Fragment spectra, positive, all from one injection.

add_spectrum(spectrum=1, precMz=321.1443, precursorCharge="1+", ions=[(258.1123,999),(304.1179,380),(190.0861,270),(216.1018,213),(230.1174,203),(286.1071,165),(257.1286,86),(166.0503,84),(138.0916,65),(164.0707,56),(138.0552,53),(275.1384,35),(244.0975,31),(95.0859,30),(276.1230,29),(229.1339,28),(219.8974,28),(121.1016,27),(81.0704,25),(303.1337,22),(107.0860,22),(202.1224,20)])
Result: Fragment formulas: 304.1179 C16H18NO5+, 258.1123 C15H16NO3+. Composition C16H21N2O5+; not identified further. Retention 6.8 min.

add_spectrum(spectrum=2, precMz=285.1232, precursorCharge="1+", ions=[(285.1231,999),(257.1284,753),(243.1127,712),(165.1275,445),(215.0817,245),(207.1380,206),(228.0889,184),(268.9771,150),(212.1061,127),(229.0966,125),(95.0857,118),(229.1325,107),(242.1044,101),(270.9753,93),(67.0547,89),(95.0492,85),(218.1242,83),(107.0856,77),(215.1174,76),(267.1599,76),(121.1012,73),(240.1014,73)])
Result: Assigned ions: 257.1284 C15H17N2O2+, 243.1127 C14H15N2O2+, 215.0817 C12H11N2O2+, 95.0857 C7H11+, 95.0492 C6H7O+, 67.0547 C5H7+. Composition C16H17N2O3+; not identified further. Retention 6.8 min.
Candidates for C16H16N2O3 [M+H]+, with the chance of each: CCCc1cc(=O)[nH]c2c1C(=O)C1=C(NC=CC1C)C2=O 0.06; CCC1=C(C)C(=O)n2c1cc1c(C)c(C=O)c(C)n1c2=O 0.04; something else 0.90

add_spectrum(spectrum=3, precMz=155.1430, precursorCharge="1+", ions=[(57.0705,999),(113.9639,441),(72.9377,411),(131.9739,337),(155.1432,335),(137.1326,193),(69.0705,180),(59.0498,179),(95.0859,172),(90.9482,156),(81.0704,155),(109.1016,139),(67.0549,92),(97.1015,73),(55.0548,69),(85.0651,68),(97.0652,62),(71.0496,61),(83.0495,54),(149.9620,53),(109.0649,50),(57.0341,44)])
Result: C10H19O+; most likely C10H18O as [M+H]+. No structure assigned. Retention 6.8 min.

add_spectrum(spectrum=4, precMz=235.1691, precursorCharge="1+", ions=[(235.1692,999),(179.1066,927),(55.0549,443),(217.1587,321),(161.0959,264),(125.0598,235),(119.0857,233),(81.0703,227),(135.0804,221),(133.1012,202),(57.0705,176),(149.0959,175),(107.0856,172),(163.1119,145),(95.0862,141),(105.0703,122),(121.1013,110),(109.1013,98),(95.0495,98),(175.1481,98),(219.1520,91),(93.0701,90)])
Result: Fragments: 217.1587 C15H21O+, 179.1066 C11H15O2+, 55.0549 C4H7+. Composition C15H23O2+; not identified further. Retention 6.9 min.

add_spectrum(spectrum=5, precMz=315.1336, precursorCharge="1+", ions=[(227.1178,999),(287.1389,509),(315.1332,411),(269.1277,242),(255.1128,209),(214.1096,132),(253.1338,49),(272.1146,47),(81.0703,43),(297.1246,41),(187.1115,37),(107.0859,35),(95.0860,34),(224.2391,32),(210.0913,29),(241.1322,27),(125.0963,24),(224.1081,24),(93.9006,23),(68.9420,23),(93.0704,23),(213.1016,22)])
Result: Fragment formulas: 297.1246 C17H17N2O3+, 287.1389 C16H19N2O3+, 255.1128 C15H15N2O2+, 253.1338 C16H17N2O+, 227.1178 C14H15N2O+, 81.0703 C6H9+. C17H19N2O4+; most likely C17H18N2O4 as [M+H]+. No structure assigned. Retention 6.9 min.
Candidates for C17H18N2O4 [M+H]+, with the chance of each: C=CC1=C(C)C(=O)NC1=Cc1[nH]c(C=O)c(CCC(=O)O)c1C 0.18; C=CC1=C(C)C(=Cc2[nH]c(C=O)c(CCC(=O)O)c2C)NC1=O 0.09; something else 0.73

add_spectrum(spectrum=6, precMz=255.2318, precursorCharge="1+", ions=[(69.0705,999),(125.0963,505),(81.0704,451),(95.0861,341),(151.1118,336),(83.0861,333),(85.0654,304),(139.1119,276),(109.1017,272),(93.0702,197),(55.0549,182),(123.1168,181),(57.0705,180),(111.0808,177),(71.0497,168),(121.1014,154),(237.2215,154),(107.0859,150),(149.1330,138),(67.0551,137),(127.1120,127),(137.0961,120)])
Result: Main product ions: 125.0963 C8H13O+, 95.0861 C7H11+, 81.0704 C6H9+, 69.0705 C5H9+. Composition C16H31O2+; not identified further. Likely class: Fatty Acyls. Retention 6.9 min.

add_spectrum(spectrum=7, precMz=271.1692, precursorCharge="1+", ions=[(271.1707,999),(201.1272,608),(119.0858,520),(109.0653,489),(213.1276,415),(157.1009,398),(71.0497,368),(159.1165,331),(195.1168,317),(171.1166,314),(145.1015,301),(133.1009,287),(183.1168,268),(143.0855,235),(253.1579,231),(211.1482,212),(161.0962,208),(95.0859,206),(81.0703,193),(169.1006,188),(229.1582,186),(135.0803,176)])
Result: Peaks explained: 201.1272 C14H17O+, 119.0858 C9H11+, 109.0653 C7H9O+. Composition C18H23O2+; not identified further. Retention 6.9 min.

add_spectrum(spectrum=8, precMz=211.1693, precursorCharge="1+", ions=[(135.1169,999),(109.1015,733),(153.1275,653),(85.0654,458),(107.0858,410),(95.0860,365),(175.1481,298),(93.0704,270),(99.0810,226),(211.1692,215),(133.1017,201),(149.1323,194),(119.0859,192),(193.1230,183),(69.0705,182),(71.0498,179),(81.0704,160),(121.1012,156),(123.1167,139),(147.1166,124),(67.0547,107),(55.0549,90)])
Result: Peaks explained: 153.1275 C10H17O+, 135.1169 C10H15+, 109.1015 C8H13+, 107.0858 C8H11+, 95.0860 C7H11+, 85.0654 C5H9O+. C13H23O2+; most likely C13H22O2 as [M+H]+. No structure assigned. Retention 7.0 min.

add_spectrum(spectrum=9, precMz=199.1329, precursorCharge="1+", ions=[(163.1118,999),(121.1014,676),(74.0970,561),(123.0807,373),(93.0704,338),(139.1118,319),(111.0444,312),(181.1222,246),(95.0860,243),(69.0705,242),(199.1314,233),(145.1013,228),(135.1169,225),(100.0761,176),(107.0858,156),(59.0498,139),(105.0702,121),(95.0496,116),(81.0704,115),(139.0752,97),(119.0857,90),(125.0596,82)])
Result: Main product ions: 163.1118 C11H15O+, 123.0807 C8H11O+, 121.1014 C9H13+, 93.0704 C7H9+. C11H19O3+; most likely C11H18O3 as [M+H]+. No structure assigned. Retention 7.0 min.

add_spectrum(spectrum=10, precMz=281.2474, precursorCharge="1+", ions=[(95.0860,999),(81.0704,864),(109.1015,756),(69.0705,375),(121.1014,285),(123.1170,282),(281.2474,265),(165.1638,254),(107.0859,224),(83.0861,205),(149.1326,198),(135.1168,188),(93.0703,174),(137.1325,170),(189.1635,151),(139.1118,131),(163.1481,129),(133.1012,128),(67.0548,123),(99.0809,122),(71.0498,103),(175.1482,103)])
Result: Fragments: 109.1015 C8H13+, 95.0860 C7H11+, 81.0704 C6H9+. Composition C18H33O2+; not identified further. Retention 7.1 min.

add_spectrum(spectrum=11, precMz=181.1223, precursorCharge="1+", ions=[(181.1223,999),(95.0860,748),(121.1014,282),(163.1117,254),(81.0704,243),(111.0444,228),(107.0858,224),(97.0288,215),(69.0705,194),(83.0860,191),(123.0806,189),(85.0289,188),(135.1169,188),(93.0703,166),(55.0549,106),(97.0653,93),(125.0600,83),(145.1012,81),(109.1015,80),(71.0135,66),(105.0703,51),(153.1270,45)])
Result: Peaks explained: 163.1117 C11H15O+, 121.1014 C9H13+, 95.0860 C7H11+, 81.0704 C6H9+. Composition C11H17O2+; not identified further. Retention 7.1 min.

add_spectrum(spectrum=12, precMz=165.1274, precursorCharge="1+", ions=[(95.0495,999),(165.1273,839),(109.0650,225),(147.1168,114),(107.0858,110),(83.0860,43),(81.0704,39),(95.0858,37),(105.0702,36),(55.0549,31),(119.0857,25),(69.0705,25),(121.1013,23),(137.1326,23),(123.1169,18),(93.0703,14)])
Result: Peaks explained: 147.1168 C11H15+, 109.0650 C7H9O+, 95.0495 C6H7O+. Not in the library, but it fragments like Cashmeran (CC1C(C)(C)C2=C(C(=O)CCC2)C1(C)C) offset by -42.0470 = -C3H6. Formula C11H16O, [M+H]+. The link is tentative. Retention 7.1 min.

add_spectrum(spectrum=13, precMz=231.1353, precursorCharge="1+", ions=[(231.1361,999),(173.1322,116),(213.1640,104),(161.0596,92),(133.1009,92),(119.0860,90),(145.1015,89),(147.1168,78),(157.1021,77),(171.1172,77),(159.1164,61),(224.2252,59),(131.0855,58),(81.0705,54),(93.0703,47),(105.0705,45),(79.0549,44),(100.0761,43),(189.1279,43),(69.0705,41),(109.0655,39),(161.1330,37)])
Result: Composition C13H20NaO2+; not identified further. Another ion of the same compound would help confirm this. Retention 7.2 min.

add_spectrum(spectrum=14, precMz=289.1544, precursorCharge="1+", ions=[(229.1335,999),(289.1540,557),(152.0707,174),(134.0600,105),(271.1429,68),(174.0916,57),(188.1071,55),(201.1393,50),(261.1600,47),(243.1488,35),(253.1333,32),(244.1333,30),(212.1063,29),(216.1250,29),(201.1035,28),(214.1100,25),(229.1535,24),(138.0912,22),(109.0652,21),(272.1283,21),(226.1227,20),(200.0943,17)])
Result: Composition C16H21N2O3+; not identified further. Retention 7.2 min.

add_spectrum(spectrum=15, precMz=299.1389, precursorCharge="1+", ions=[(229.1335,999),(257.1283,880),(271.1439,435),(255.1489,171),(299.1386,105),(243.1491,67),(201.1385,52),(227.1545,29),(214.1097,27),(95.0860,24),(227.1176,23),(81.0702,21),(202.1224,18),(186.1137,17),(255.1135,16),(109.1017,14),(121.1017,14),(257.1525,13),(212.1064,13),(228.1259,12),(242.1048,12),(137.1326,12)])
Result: Fragments: 271.1439 C16H19N2O2+, 257.1283 C15H17N2O2+, 229.1335 C14H17N2O+. Composition C17H19N2O3+; not identified further. Retention 7.2 min.

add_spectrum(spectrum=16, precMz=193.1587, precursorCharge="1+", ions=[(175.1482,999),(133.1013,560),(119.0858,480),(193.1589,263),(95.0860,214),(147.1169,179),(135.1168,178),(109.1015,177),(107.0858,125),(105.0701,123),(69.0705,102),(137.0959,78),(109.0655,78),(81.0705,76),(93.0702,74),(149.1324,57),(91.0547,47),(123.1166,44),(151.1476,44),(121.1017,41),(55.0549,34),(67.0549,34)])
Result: Fragments: 175.1482 C13H19+, 147.1169 C11H15+, 135.1168 C10H15+, 133.1013 C10H13+, 119.0858 C9H11+, 95.0860 C7H11+. Composition C13H21O+; not identified further. Retention 7.2 min.

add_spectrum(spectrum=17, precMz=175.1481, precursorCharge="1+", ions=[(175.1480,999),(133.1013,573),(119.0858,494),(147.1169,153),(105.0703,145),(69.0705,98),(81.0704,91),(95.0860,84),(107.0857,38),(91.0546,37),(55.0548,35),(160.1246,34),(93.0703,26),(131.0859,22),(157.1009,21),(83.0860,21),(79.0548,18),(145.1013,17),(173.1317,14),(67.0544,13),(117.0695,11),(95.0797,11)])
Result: Assigned ions: 133.1013 C10H13+, 119.0858 C9H11+. Composition C13H19+; not identified further. Possibly an in-source product of scan 16. Retention 7.2 min.

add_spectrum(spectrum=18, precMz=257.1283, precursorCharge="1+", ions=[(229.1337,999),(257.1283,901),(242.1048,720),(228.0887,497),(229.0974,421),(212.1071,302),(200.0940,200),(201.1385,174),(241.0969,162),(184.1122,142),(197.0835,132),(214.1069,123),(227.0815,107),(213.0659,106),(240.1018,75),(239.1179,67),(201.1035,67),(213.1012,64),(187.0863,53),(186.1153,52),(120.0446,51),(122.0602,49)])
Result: Main product ions: 229.1337 C14H17N2O+, 229.0974 C13H13N2O2+. Composition C15H17N2O2+; not identified further. May be an in-source fragment. Retention 7.3 min.

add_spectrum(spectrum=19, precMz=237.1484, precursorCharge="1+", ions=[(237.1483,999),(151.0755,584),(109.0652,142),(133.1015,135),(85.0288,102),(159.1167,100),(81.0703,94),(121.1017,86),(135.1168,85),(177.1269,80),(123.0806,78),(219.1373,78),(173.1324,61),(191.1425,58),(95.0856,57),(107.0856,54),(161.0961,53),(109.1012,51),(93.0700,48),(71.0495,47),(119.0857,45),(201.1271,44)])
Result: Composition C14H21O3+; not identified further. Retention 7.3 min.

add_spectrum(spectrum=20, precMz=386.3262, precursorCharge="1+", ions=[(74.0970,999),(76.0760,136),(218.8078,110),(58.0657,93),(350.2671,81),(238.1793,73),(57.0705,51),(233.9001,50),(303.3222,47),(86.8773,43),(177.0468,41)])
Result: Fragment formulas: 76.0760 C3H10NO+, 74.0970 C4H12N+. Composition C22H44NO4+; not identified further. Retention 7.3 min.

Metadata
Sample origin: Phormidium molle SAG 26.99
Mass spectrometer: Q Exactive HF
Study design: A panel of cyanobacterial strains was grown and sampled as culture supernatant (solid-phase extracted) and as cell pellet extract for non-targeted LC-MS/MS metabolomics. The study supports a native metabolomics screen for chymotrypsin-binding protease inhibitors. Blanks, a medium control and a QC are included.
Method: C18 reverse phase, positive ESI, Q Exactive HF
Material: culture supernatant (SPE)
Extract: solid-phase extraction of supernatant
Dataset: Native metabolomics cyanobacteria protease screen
